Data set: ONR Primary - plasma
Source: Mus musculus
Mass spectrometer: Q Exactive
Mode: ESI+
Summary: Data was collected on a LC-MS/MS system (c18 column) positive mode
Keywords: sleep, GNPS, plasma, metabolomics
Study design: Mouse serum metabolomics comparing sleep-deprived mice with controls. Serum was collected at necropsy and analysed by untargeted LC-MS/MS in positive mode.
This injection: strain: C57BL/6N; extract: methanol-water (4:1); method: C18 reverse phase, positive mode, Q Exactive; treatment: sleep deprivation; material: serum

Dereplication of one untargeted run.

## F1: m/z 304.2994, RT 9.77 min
304.2996, 100 C21H38N+ (precursor) / 91.0543, 57 C7H7+ / 212.2375, 27 C14H30N+ (loss of C7H8) /
58.0656, 20 C3H8N+ / 92.0575, 2 / 213.2399, 2 /
248.8953, 2
Result: Benzododecinium, CCCCCCCCCCCC[N+](C)(C)Cc1ccccc1 or a close isomer (C21H38N, [M]+). Class: Benzene and substituted derivatives.
Ranked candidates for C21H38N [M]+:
Benzododecinium, CCCCCCCCCCCC[N+](C)(C)Cc1ccccc1 0.97
not listed 0.03

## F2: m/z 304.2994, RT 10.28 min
304.2991, 100 C21H38N+ (precursor) / 91.0543, 58 C7H7+ / 212.2376, 32 C14H30N+ (loss of C7H8) /
58.0657, 17 C3H8N+ / 260.9423, 3 / 145.8185, 2 /
83.0651, 2
Result: Benzododecinium, CCCCCCCCCCCC[N+](C)(C)Cc1ccccc1 or a close isomer (C21H38N, [M]+). Class: Benzene and substituted derivatives.
Ranked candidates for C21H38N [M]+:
Benzododecinium, CCCCCCCCCCCC[N+](C)(C)Cc1ccccc1 0.97
not listed 0.03

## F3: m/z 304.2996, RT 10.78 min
304.2997, 100 C21H38N+ (precursor) / 91.0543, 53 C7H7+ / 212.2379, 21 C14H30N+ (loss of C7H8) /
58.0657, 19 C3H8N+ / 204.8627, 2 / 84.8863, 2
Result: Benzododecinium, CCCCCCCCCCCC[N+](C)(C)Cc1ccccc1 or a close isomer (C21H38N, [M]+). Class: Benzene and substituted derivatives.
Ranked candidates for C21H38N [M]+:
Benzododecinium, CCCCCCCCCCCC[N+](C)(C)Cc1ccccc1 0.97
not listed 0.03

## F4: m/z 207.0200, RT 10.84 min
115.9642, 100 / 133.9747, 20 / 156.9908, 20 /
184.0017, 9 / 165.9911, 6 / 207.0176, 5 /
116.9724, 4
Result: Not annotated.

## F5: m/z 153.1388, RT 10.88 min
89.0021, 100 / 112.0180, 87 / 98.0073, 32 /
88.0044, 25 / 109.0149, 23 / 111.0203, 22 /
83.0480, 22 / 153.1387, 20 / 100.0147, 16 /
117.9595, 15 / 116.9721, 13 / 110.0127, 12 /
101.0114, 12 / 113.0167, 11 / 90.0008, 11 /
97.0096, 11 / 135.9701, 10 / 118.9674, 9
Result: Unassigned.

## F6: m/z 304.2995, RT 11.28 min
304.2994, 100 C21H38N+ (precursor) / 91.0543, 60 C7H7+ / 212.2375, 26 C14H30N+ (loss of C7H8) /
58.0657, 19 C3H8N+ / 240.8730, 3 / 196.0063, 3 /
66.0311, 2
Result: Benzododecinium, CCCCCCCCCCCC[N+](C)(C)Cc1ccccc1 or a close isomer (C21H38N, [M]+). Class: Benzene and substituted derivatives.
Ranked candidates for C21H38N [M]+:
Benzododecinium, CCCCCCCCCCCC[N+](C)(C)Cc1ccccc1 0.97
not listed 0.03

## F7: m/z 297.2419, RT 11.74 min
279.2320, 100 C18H31O2+ (loss of H2O) / 83.0858, 97 C6H11+ / 97.1014, 95 C7H13+ /
69.0702, 86 C5H9+ / 81.0701, 82 C6H9+ / 256.1215, 79 /
95.0855, 72 C7H11+ / 255.1316, 64 / 256.2630, 62 /
67.0546, 57 C5H7+ / 135.1169, 56 C10H15+ / 57.0704, 56 C4H9+ /
109.1012, 55 C8H13+ / 121.1013, 46 C9H13+ / 60.0449, 32 /
55.0548, 29 C4H7+ / 125.0960, 23 C8H13O+ / 254.2853, 23
Result: Composition C18H33O3+; not identified further.

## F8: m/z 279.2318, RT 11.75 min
95.0856, 100 C7H11+ / 81.0702, 94 C6H9+ / 219.0570, 80 /
279.2293, 65 C18H31O2+ (precursor) / 67.0546, 47 C5H7+ / 109.1011, 36 C8H13+ /
238.1086, 29 / 123.1170, 28 C9H15+ / 97.1013, 14 C7H13+ /
121.1013, 13 C9H13+ / 137.1322, 12 C10H17+ / 178.0973, 12 /
69.0702, 12 C5H9+ / 201.0458, 11 / 214.8969, 10 /
83.0857, 10 C6H11+ / 93.0702, 10 C7H9+ / 197.0809, 9
Result: Composition C18H31O2+; not identified further. Class: Fatty Acyls. May be an in-source fragment of F7.

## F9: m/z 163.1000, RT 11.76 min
163.0980, 100 C8H11N4+ (precursor) / 122.0714, 24 C6H8N3+ (loss of C2H3N) / 123.0917, 8 C7H11N2+ (loss of CN2) /
140.0819, 7 / 136.0869, 6 C7H10N3+ (loss of HCN) / 123.0791, 4 C6H9N3+• /
121.0760, 4 C7H9N2+ (loss of CH2N2) / 146.0710, 3 C8H8N3+ (loss of NH3) / 95.0604, 3 C5H7N2+ (loss of C3H4N2) /
135.0917, 2 / 147.0917, 2 / 141.0660, 2 /
123.0667, 2 C5H7N4+ (loss of C3H4) / 123.0553, 2 / 113.9637, 1 /
94.0652, 1 C6H8N+ (loss of C2H3N3) / 122.0960, 1 / 81.0449, 1 C4H5N2+ (loss of C4H6N2)
Result: Composition C8H11N4+; not identified further.
